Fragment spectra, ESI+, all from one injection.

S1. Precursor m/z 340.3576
strong (>30%): 340.3571 [precursor]
weak (<5%): 55.0551 [C4H7+] 58.0660 [C3H8N+] 69.0708 [C5H9+] 83.0863 [C6H11+] 184.2060 [C12H26N+ (loss of C10H20O)] 186.2239 202.1836 202.2170 [C12H28NO+ (loss of C10H18)]
Assignment: The ion is C22H46NO+. Confidence 0.96. Elutes at 4.7 min.

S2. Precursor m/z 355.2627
strong (>30%): 159.1166 [C12H15+ (loss of C12H20O2)] 355.2626 [precursor]
medium (5-30%): 81.0699 [C6H9+] 93.0697 [C7H9+] 95.0854 [C7H11+] 105.0698 [C8H9+] 107.0854 [C8H11+] 109.1011 [C8H13+] 119.0855 [C9H11+] 121.1011 [C9H13+] 131.0856 [C10H11+] 133.1012 [C10H13+] 135.1168 [C10H15+] 145.1011 [C11H13+] 147.1168 [C11H15+] 161.1322 [C12H17+ (loss of C12H18O2)] 173.1323 [C13H17+ (loss of C11H18O2)] 185.1324 [C14H17+ (loss of C10H18O2)] 199.1482 [C15H19+ (loss of C9H16O2)] 213.1636 [C16H21+ (loss of C8H14O2)] 223.1685 [C14H23O2+ (loss of C10H12)] 337.2516 [C24H33O+ (loss of H2O)]
Assignment: The ion is C24H35O2+. Likely class: Steroids and steroid derivatives. May be an in-source fragment. Confidence 1.00. Elutes at 4.3 min.

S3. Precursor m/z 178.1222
strong (>30%): 119.0491 [C8H7O+ (loss of C3H9N)] 178.1225 [precursor]
medium (5-30%): 58.0655 [C3H8N+ (loss of C8H8O)] 88.0224 91.0541 [C7H7+ (loss of C4H9NO)]
weak (<5%): 59.0735 81.0706 [C6H9+ (loss of C5H7NO)] 95.0860 107.0864 [C8H11+ (loss of C3H5NO)] 119.0870 120.0526 121.1026
Assignment: The ion is C11H16NO+. Confidence 1.00. Elutes at 5.0 min.
Possible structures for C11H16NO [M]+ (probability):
- (3-formylphenyl)methyl-trimethylazanium, C[N+](C)(C)Cc1cccc(C=O)c1 0.28
- (2-formylphenyl)methyl-trimethylazanium, C[N+](C)(C)Cc1ccccc1C=O 0.27
- trimethyl(phenacyl)azanium, C[N+](C)(C)CC(=O)c1ccccc1 0.16
- (4-formylphenyl)methyl-trimethylazanium, C[N+](C)(C)Cc1ccc(C=O)cc1 0.04
- other 0.25

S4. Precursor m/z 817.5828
strong (>30%): 355.2627 [C24H35O2+] 356.2662 373.2733 [C24H37O3+]
medium (5-30%): 81.0699 [C6H9+] 133.1027 135.1184 147.1168 [C11H15+] 159.1167 [C12H15+] 161.1322 [C12H17+] 173.1324 [C13H17+] 199.1483 [C15H19+] 319.2418 [C24H31+] 337.2516 [C24H33O+] 338.2545 354.2510 357.2695 374.2767
weak (<5%): 109.1012 [C8H13+] 145.1011 [C11H13+] 160.1200 185.1351 207.1380 [C13H19O2+]
Assignment: The ion is C48H81O10+. Likely class: Steroids and steroid derivatives. Confidence 1.00. Elutes at 4.3 min.
Possible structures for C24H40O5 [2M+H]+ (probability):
- cholic acid, CC(CCC(=O)O)C1CCC2C3C(O)CC4CC(O)CCC4(C)C3CC(O)C12C 0.30
- other 0.70

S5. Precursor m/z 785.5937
strong (>30%): 357.2784 [C24H37O2+]
medium (5-30%): 81.0700 [C6H9+] 95.0864 [C7H11+] 107.0855 [C8H11+] 109.1012 [C8H13+] 121.1012 [C9H13+] 135.1169 [C10H15+] 147.1169 [C11H15+] 149.1324 [C11H17+] 161.1323 [C12H17+] 175.1480 [C13H19+] 215.1792 [C16H23+] 247.1730 261.1841 [C17H25O2+] 321.2567 [C24H33+] 339.2679 [C24H35O+] 340.2712 358.2817 375.2890 [C24H39O3+]
weak (<5%): 133.1012 [C10H13+] 221.1535 [C14H21O2+] 235.1691 [C15H23O2+]
Assignment: The ion is C48H81O8+. Likely class: Steroids and steroid derivatives. Confidence 1.00. Elutes at 4.8 min.
Possible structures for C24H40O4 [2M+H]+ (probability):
- Deoxycholic acid, CC(CCC(=O)O)C1CCC2C3CCC4CC(O)CCC4(C)C3CC(O)C12C 0.30
- ChenoDeoxyCholic acid, CC(CCC(=O)O)C1CCC2C3C(O)CC4CC(O)CCC4(C)C3CCC12C 0.13
- Hyodeoxycholic acid, CC(CCC(=O)O)C1CCC2C3CC(O)C4CC(O)CCC4(C)C3CCC12C 0.05
- CC(CCC(=O)O)C1CCC2C3CCC4CC(O)CCC4(C)C3C(O)CC12C 0.04
- 1beta,3alpha-Dihydroxy-5beta-cholan-24-oic Acid, CC(CCC(=O)O)C1CCC2C3CCC4CC(O)CC(O)C4(C)C3CCC12C 0.03
- other 0.45

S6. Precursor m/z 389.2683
strong (>30%): 95.0853 [C7H11+] 135.1168 [C10H15+] 145.1011 [C11H13+] 147.1167 [C11H15+] 149.0232 [C8H5O3+] 159.1166 [C12H15+] 189.1273 [C13H17O+] 335.2358 [C24H31O+ (loss of 3 H2O)] 353.2468 [C24H33O2+ (loss of 2 H2O)] 354.2502 355.2622 371.2573 [C24H35O3+ (loss of H2O)]
medium (5-30%): 81.0699 [C6H9+] 105.0698 [C8H9+] 107.0854 [C8H11+] 119.0855 [C9H11+] 121.1011 [C9H13+] 133.1011 [C10H13+] 161.1322 [C12H17+] 336.2393 343.2624 [C23H35O2+ (loss of CH2O2)] 389.2679 [precursor]
Assignment: The ion is C24H37O4+. Likely class: Steroids and steroid derivatives. Confidence 1.00. Elutes at 4.3 min.

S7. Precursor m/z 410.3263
strong (>30%): 357.2784 [C24H37O2+ (loss of 2 H2O + NH3)]
medium (5-30%): 81.0700 [C6H9+] 95.0855 [C7H11+] 107.0854 [C8H11+] 109.1012 [C8H13+] 121.1011 [C9H13+] 135.1169 [C10H15+] 147.1168 [C11H15+] 149.1328 [C11H17+] 161.1322 [C12H17+] 163.1482 [C12H19+] 175.1482 [C13H19+] 195.1380 [C12H19O2+] 201.1637 [C15H21+] 215.1793 [C16H23+ (loss of C8H21NO4)] 243.2101 261.1842 321.2560 [C24H33+ (loss of H11NO4)] 339.2679 [C24H35O+ (loss of H9NO3)] 358.2818
weak (<5%): 133.1012 [C10H13+] 189.1637 [C14H21+]
Assignment: [M+NH4]+ of Deoxycholic acid (C24H40O4); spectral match. CC(CCC(=O)O)C1CCC2C3CCC4CC(O)CCC4(C)C3CC(O)C12C Could also be ChenoDeoxyCholic acid (CC(CCC(=O)O)C1CCC2C3C(O)CC4CC(O)CCC4(C)C3CCC12C). (Steroids and steroid derivatives). Elutes at 4.8 min.

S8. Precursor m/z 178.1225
strong (>30%): 119.0492 [C8H7O+ (loss of C3H9N)] 178.1226 [precursor]
medium (5-30%): 57.0339 [C3H5O+ (loss of C8H11N)] 58.0655 [C3H8N+ (loss of C8H8O)] 88.0216 91.0541 [C7H7+ (loss of C4H9NO)] 120.0526 151.0755
weak (<5%): 59.0736 155.9749
Assignment: The ion is C11H16NO+. Confidence 1.00. Elutes at 4.5 min.
Possible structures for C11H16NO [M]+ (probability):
- (3-formylphenyl)methyl-trimethylazanium, C[N+](C)(C)Cc1cccc(C=O)c1 0.28
- (2-formylphenyl)methyl-trimethylazanium, C[N+](C)(C)Cc1ccccc1C=O 0.27
- trimethyl(phenacyl)azanium, C[N+](C)(C)CC(=O)c1ccccc1 0.16
- (4-formylphenyl)methyl-trimethylazanium, C[N+](C)(C)Cc1ccc(C=O)cc1 0.04
- other 0.25

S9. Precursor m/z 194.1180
strong (>30%): 135.0442 [C8H7O2+ (loss of C3H9N)] 194.1177 [precursor]
medium (5-30%): 58.0655 [C3H8N+ (loss of C8H8O2)] 109.9587 113.9638 131.9746
weak (<5%): 81.0706 107.0502 [C7H7O+ (loss of C4H9NO)] 107.0864 108.9620 126.9730 135.1185 136.0493 144.9837 149.9627 153.9495 172.9803
Assignment: The ion is C11H16NO2+. Confidence 0.92. Elutes at 4.5 min.
Possible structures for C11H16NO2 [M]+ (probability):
- (4-carboxyphenyl)methyl-trimethylazanium, C[N+](C)(C)Cc1ccc(C(=O)O)cc1 0.22
- (3-carboxyphenyl)methyl-trimethylazanium, C[N+](C)(C)Cc1cccc(C(=O)O)c1 0.06
- other 0.72

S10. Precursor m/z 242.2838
strong (>30%): 57.0703 [C4H9+ (loss of C12H27N)] 71.0857 [C5H11+ (loss of C11H25N)] 242.2838 [precursor]
medium (5-30%): 85.1011 [C6H13+ (loss of C10H23N)]
weak (<5%): 58.0739 62.0607 69.0706 [C5H9+ (loss of C11H27N)] 72.0893 81.0704 83.0864 95.0862 107.0865 109.1023 135.1186
Assignment: The ion is C16H36N+. Likely class: Organonitrogen compounds. Confidence 1.00. Elutes at 5.0 min.

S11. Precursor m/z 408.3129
strong (>30%): 309.2564 [C23H33+ (loss of CH9NO4)] 327.2675 355.2627 [C24H35O2+ (loss of 2 H2O + NH3)] 373.2733 [C24H37O3+ (loss of H2O + NH3)] 391.2837 [C24H39O4+ (loss of NH3)]
medium (5-30%): 95.0854 [C7H11+] 107.0855 [C8H11+] 109.1012 [C8H13+] 121.1011 [C9H13+] 135.1167 [C10H15+] 145.1012 [C11H13+] 147.1168 [C11H15+] 159.1167 [C12H15+] 161.1322 [C12H17+] 199.1479 [C15H19+] 215.1793 [C16H23+ (loss of C8H19NO4)] 310.2599 328.2710 337.2518 [C24H33O+ (loss of H9NO3)] 354.2499 356.2662 374.2769
Assignment: C24H38O4, [M+NH4]+: 12-Ketolithocholic acid or an isomer (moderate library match). CC(CCC(=O)O)C1CCC2C3CCC4CC(O)CCC4(C)C3CC(=O)C12C. Class: Lipids and lipid-like molecules > Steroids and steroid derivatives. Elutes at 4.6 min.

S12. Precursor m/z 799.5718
strong (>30%): 355.2627 [C24H35O2+] 356.2661 373.2728 [C24H37O3+]
medium (5-30%): 105.0709 [C8H9+] 107.0867 121.1026 133.1029 145.1031 147.1167 [C11H15+] 159.1170 [C12H15+] 161.1345 199.1513 213.1673 337.2521 [C24H33O+] 371.2644 374.2056 374.2765 391.2917
weak (<5%): 81.0703 [C6H9+] 173.1349 355.2228 392.2933
Assignment: The ion is C48H79O9+. Another ion of the same compound would help confirm this. Confidence 0.94. Elutes at 4.2 min.

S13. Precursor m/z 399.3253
strong (>30%): 81.0699 [C6H9+] 95.0854 [C7H11+] 109.1011 [C8H13+] 121.1012 [C9H13+] 135.1169 [C10H15+] 147.1168 [C11H15+] 161.1323 [C12H17+] 175.1480 [C13H19+] 189.1638 [C14H21+] 215.1792 [C16H23+ (loss of C11H20O2)] 399.3254 [precursor]
medium (5-30%): 93.0698 [C7H9+] 97.1011 [C7H13+] 107.0854 [C8H11+] 119.0855 [C9H11+] 133.1012 [C10H13+] 149.1324 [C11H17+] 163.1480 [C12H19+] 201.1638 [C15H21+ (loss of C12H22O2)] 203.1793 [C15H23+ (loss of C12H20O2)] 229.1946 [C17H25+ (loss of C10H18O2)] 243.2101 [C18H27+ (loss of C9H16O2)]
Assignment: Level 3: related to the [M+H-2H2O]+ ion of ChenoDeoxyCholic acid, CC(CCC(=O)O)C1CCC2C3C(O)CC4CC(O)CCC4(C)C3CCC12C, with +C3H6 (+42.0470 Da). 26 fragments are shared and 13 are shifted. Ion formula C27H43O2+. Elutes at 5.1 min.

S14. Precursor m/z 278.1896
strong (>30%): 91.0541 [C7H7+ (loss of C13H17N)] 233.1322 [C18H17+ (loss of C2H7N)] 278.1895 [precursor]
medium (5-30%): 84.0809 [C5H10N+ (loss of C15H14)] 105.0699 [C8H9+ (loss of C12H15N)] 117.0698 [C9H9+ (loss of C11H15N)] 149.0233 155.0853 [C12H11+ (loss of C8H13N)] 191.0853 [C15H11+ (loss of C5H13N)] 205.1008 [C16H13+ (loss of C4H11N)] 218.1088 [C17H14+•] 219.0570 234.1391 [C18H18+•]
weak (<5%): 58.0659 [C3H8N+] 67.0547 [C5H7+] 81.0706 [C6H9+ (loss of C14H15N)] 95.0863 [C7H11+ (loss of C13H13N)] 118.0745 179.0875 192.0911 216.1384 230.1561
Assignment: The ion is C20H24N+. Likely class: Dibenzocycloheptenes. Confidence 1.00. Elutes at 4.3 min.

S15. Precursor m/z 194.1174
strong (>30%): 135.0442 [C8H7O2+ (loss of C3H9N)] 194.1177 [precursor]
medium (5-30%): 57.0703 [C4H9+ (loss of C7H7NO2)] 58.0656 [C3H8N+ (loss of C8H8O2)] 109.1012 [C8H13+ (loss of C3H3NO2)] 109.9587 113.9636 131.9747 136.0477
weak (<5%): 95.0863 [C7H11+ (loss of C4H5NO2)] 107.0503 108.9624 111.0817 135.1188 139.0769 149.0611 149.1343 149.9634 153.9503 167.1456 171.9617 172.9806
Assignment: The ion is C11H16NO2+. Confidence 0.92. Elutes at 4.7 min.
Possible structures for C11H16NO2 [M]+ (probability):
- (4-carboxyphenyl)methyl-trimethylazanium, C[N+](C)(C)Cc1ccc(C(=O)O)cc1 0.22
- (3-carboxyphenyl)methyl-trimethylazanium, C[N+](C)(C)Cc1cccc(C(=O)O)c1 0.06
- other 0.72

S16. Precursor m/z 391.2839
strong (>30%): 149.0232 [C8H5O3+] 355.2625 [C24H35O2+ (loss of 2 H2O)]
medium (5-30%): 57.0703 [C4H9+] 71.0857 [C5H11+] 81.0699 [C6H9+] 105.0698 [C8H9+] 121.1012 [C9H13+] 133.1012 [C10H13+] 135.1168 [C10H15+] 145.1012 [C11H13+] 147.1169 [C11H15+] 150.0266 159.1166 [C12H15+] 161.1322 [C12H17+] 167.0337 [C8H7O4+] 173.1324 [C13H17+] 199.1482 [C15H19+ (loss of C9H20O4)] 213.1638 [C16H21+ (loss of C8H18O4)] 337.2516 [C24H33O+ (loss of 3 H2O)] 356.2659 373.2730 [C24H37O3+ (loss of H2O)] 374.2768
Assignment: The ion is C24H39O4+. Likely class: Steroids and steroid derivatives. Confidence 1.00. Elutes at 4.5 min.

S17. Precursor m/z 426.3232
strong (>30%): 355.2625 [C24H35O2+ (loss of H9NO3)] 373.2732 [C24H37O3+ (loss of 2 H2O + NH3)]
medium (5-30%): 81.0699 [C6H9+] 93.0708 [C7H9+] 95.0854 [C7H11+] 107.0854 [C8H11+] 109.1011 121.1026 133.1028 135.1170 [C10H15+] 145.1012 [C11H13+] 147.1168 [C11H15+] 159.1168 [C12H15+] 161.1344 173.1328 [C13H17+] 213.1670 337.2519 [C24H33O+ (loss of H11NO4)] 353.2472 354.2510 356.2660 371.2568 374.2769
Assignment: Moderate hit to cholic acid, CC(CCC(=O)O)C1CCC2C3C(O)CC4CC(O)CCC4(C)C3CC(O)C12C; C24H40O5 as [M+NH4]+. The formula is firmer than the structure. Belongs to Lipids and lipid-like molecules > Steroids and steroid derivatives. Elutes at 4.5 min.

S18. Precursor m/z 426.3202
strong (>30%): 355.2629 [C24H35O2+ (loss of H9NO3)] 373.2735 [C24H37O3+ (loss of 2 H2O + NH3)] 374.2771
medium (5-30%): 81.0700 [C6H9+] 95.0856 [C7H11+] 107.0869 109.1026 119.0871 121.1026 133.0649 [C9H9O+] 133.1029 135.1186 145.1031 147.1165 [C11H15+] 149.0961 [C10H13O+] 159.1173 [C12H15+] 161.1325 [C12H17+] 213.1671 231.1769 247.1734 337.2508 [C24H33O+ (loss of H11NO4)] 356.2662
Assignment: [M+NH4]+ of C24H40O5: cholic acid, CC(CCC(=O)O)C1CCC2C3C(O)CC4CC(O)CCC4(C)C3CC(O)C12C, or an isomer much like it. Likely class: Steroids and steroid derivatives. Confidence 0.96. Elutes at 4.7 min.
Possible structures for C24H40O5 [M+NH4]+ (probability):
- cholic acid, CC(CCC(=O)O)C1CCC2C3C(O)CC4CC(O)CCC4(C)C3CC(O)C12C 0.44
- Muricholic acid, CC(CCC(=O)O)C1CCC2C3C(O)C(O)C4CC(O)CCC4(C)C3CCC12C 0.10
- CC(CCC(=O)O)C1C(O)CC2C3C(O)CC4CCCCC4(C)C3CC(O)C21C 0.07
- CC(CCC(=O)O)C1CC(O)C2C3CCC4CC(O)CCC4(C)C3C(O)CC12C 0.05
- 1,3,12-Trihydroxycholan-24-oic acid, CC(CCC(=O)O)C1CCC2C3CCC4CC(O)CC(O)C4(C)C3CC(O)C12C 0.04
- other 0.30

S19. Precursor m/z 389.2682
strong (>30%): 145.1012 [C11H13+] 147.1168 [C11H15+] 325.2517 [C23H33O+ (loss of CH2O2 + H2O)] 326.2552 371.2576 [C24H35O3+ (loss of H2O)]
medium (5-30%): 107.0854 [C8H11+] 133.1012 [C10H13+] 148.1201 149.0232 [C8H5O3+] 159.1166 [C12H15+] 161.1322 [C12H17+] 165.1272 [C11H17O+] 199.1482 [C15H19+ (loss of C9H18O4)] 211.1479 [C16H19+ (loss of C8H18O4)] 213.1638 [C16H21+ (loss of C8H16O4)] 307.2408 [C23H31+ (loss of CH6O4)] 309.2562 [C23H33+ (loss of CH4O4)] 335.2360 [C24H31O+ (loss of 3 H2O)] 353.2469 [C24H33O2+ (loss of 2 H2O)] 354.2504 355.2626 372.2610
Assignment: The ion is C24H37O4+. Likely class: Steroids and steroid derivatives. Confidence 1.00. Elutes at 4.9 min.

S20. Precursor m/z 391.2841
strong (>30%): 145.1012 [C11H13+] 309.2566 [C23H33+ (loss of CH6O4)] 355.2627 [C24H35O2+ (loss of 2 H2O)]
medium (5-30%): 81.0699 [C6H9+] 95.0854 [C7H11+] 107.0855 [C8H11+] 109.1012 [C8H13+] 147.1168 [C11H15+] 149.1324 [C11H17+] 159.1167 [C12H15+] 161.1323 [C12H17+] 199.1482 [C15H19+ (loss of C9H20O4)] 201.1640 [C15H21+ (loss of C9H18O4)] 213.1637 [C16H21+ (loss of C8H18O4)] 215.1793 [C16H23+ (loss of C8H16O4)] 310.2599 319.2411 [C24H31+ (loss of H8O4)] 337.2517 [C24H33O+ (loss of 3 H2O)] 338.2552 356.2661 373.2733 [C24H37O3+ (loss of H2O)] 374.2768
Assignment: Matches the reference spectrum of 12-Ketolithocholic acid. Formula C24H38O4, ion [M+H]+, structure CC(CCC(=O)O)C1CCC2C3CCC4CC(O)CCC4(C)C3CC(=O)C12C. (Lipids and lipid-like molecules > Steroids and steroid derivatives). Elutes at 4.8 min.

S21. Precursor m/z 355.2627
strong (>30%): 81.0697 [C6H9+] 93.0695 [C7H9+] 95.0851 [C7H11+] 105.0695 [C8H9+] 107.0851 [C8H11+] 109.1008 [C8H13+] 119.0852 [C9H11+] 121.1008 [C9H13+] 133.1008 [C10H13+] 135.1164 [C10H15+] 147.1164 [C11H15+] 149.1319 [C11H17+] 161.1318 [C12H17+ (loss of C12H18O2)] 163.1474 [C12H19+ (loss of C12H16O2)] 175.1475 [C13H19+ (loss of C11H16O2)] 195.1375 [C12H19O2+ (loss of C12H16)] 215.1786 [C16H23+ (loss of C8H12O2)] 221.1527 [C14H21O2+ (loss of C10H14)] 247.1680 [C16H23O2+ (loss of C8H12)]
medium (5-30%): 83.0853 [C6H11+] 189.1632 [C14H21+ (loss of C10H14O2)] 201.1632 [C15H21+ (loss of C9H14O2)]
Assignment: The ion is C24H35O2+. Likely class: Steroids and steroid derivatives. Confidence 1.00. Elutes at 5.0 min.

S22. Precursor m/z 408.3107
strong (>30%): 145.1012 [C11H13+] 309.2565 [C23H33+ (loss of CH9NO4)] 355.2627 [C24H35O2+ (loss of 2 H2O + NH3)] 373.2733 [C24H37O3+ (loss of H2O + NH3)]
medium (5-30%): 95.0854 [C7H11+] 107.0854 [C8H11+] 109.1011 [C8H13+] 147.1168 [C11H15+] 149.1324 [C11H17+] 199.1482 [C15H19+] 201.1638 [C15H21+] 213.1638 [C16H21+ (loss of C8H21NO4)] 215.1793 [C16H23+ (loss of C8H19NO4)] 245.1531 310.2598 319.2408 337.2517 [C24H33O+ (loss of H9NO3)] 338.2551 356.2660 374.2767 391.2839 [C24H39O4+ (loss of NH3)] 392.2462
Assignment: Level 3: C24H38O4 | [M+NH4]+ | 12-Ketolithocholic acid or isomer | CC(CCC(=O)O)C1CCC2C3CCC4CC(O)CCC4(C)C3CC(=O)C12C. Compound class: Lipids and lipid-like molecules / Steroids and steroid derivatives. Elutes at 4.8 min.

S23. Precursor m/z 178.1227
strong (>30%): 119.0492 [C8H7O+ (loss of C3H9N)] 178.1226 [precursor]
medium (5-30%): 58.0656 [C3H8N+ (loss of C8H8O)] 88.0216 91.0541 [C7H7+ (loss of C4H9NO)] 155.9768
weak (<5%): 120.0540
Assignment: The ion is C11H16NO+. Confidence 1.00. Elutes at 4.2 min.
Possible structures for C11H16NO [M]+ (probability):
- (3-formylphenyl)methyl-trimethylazanium, C[N+](C)(C)Cc1cccc(C=O)c1 0.28
- (2-formylphenyl)methyl-trimethylazanium, C[N+](C)(C)Cc1ccccc1C=O 0.27
- trimethyl(phenacyl)azanium, C[N+](C)(C)CC(=O)c1ccccc1 0.16
- (4-formylphenyl)methyl-trimethylazanium, C[N+](C)(C)Cc1ccc(C=O)cc1 0.04
- other 0.25

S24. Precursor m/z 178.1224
strong (>30%): 119.0492 [C8H7O+ (loss of C3H9N)] 178.1227 [precursor]
medium (5-30%): 58.0655 [C3H8N+ (loss of C8H8O)] 88.0216 91.0541 [C7H7+ (loss of C4H9NO)]
weak (<5%): 59.0738 120.0524 155.9745
Assignment: The ion is C11H16NO+. Likely class: Benzene and substituted derivatives. Confidence 1.00. Elutes at 4.7 min.
Possible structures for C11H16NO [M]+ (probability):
- (3-formylphenyl)methyl-trimethylazanium, C[N+](C)(C)Cc1cccc(C=O)c1 0.29
- (2-formylphenyl)methyl-trimethylazanium, C[N+](C)(C)Cc1ccccc1C=O 0.27
- trimethyl(phenacyl)azanium, C[N+](C)(C)CC(=O)c1ccccc1 0.16
- (4-formylphenyl)methyl-trimethylazanium, C[N+](C)(C)Cc1ccc(C=O)cc1 0.04
- other 0.24

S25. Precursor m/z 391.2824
strong (>30%): 149.0233 [C8H5O3+] 309.2565 [C23H33+ (loss of CH6O4)]
medium (5-30%): 57.0703 [C4H9+] 71.0857 [C5H11+] 145.1011 [C11H13+] 147.1167 [C11H15+] 149.1323 [C11H17+] 150.0266 159.1167 [C12H15+] 167.0338 [C8H7O4+] 310.2596 337.2516 [C24H33O+ (loss of 3 H2O)] 355.2625 [C24H35O2+ (loss of 2 H2O)] 356.2662 373.2732 [C24H37O3+ (loss of H2O)]
weak (<5%): 95.0854 [C7H11+] 109.1011 [C8H13+] 161.1322 [C12H17+] 199.1481 [C15H19+ (loss of C9H20O4)] 215.1791 [C16H23+ (loss of C8H16O4)] 357.2775 374.2762
Assignment: The ion is C24H39O4+. Likely class: Steroids and steroid derivatives. Confidence 1.00. Elutes at 5.1 min.

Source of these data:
Source: Mus musculus
Instrument: Q-Exactive
Preparation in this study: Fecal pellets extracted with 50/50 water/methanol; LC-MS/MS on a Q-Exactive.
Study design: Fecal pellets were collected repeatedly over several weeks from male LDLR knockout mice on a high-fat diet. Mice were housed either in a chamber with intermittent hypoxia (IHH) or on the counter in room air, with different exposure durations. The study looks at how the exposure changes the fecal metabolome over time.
Extract: 50/50 water/methanol
Medium: high-fat diet
Setting: On counter
Dose: 4 weeks
Material: feces
Latitude and longitude as deposited: 32.84 N, 117.26 W
Genotype: LDLR knockout
Treatment: room air control
Time: collection 8
Cage: 12
Project: Mouse Fecal Metabolites
Tags: Mouse, Fecal, Feces
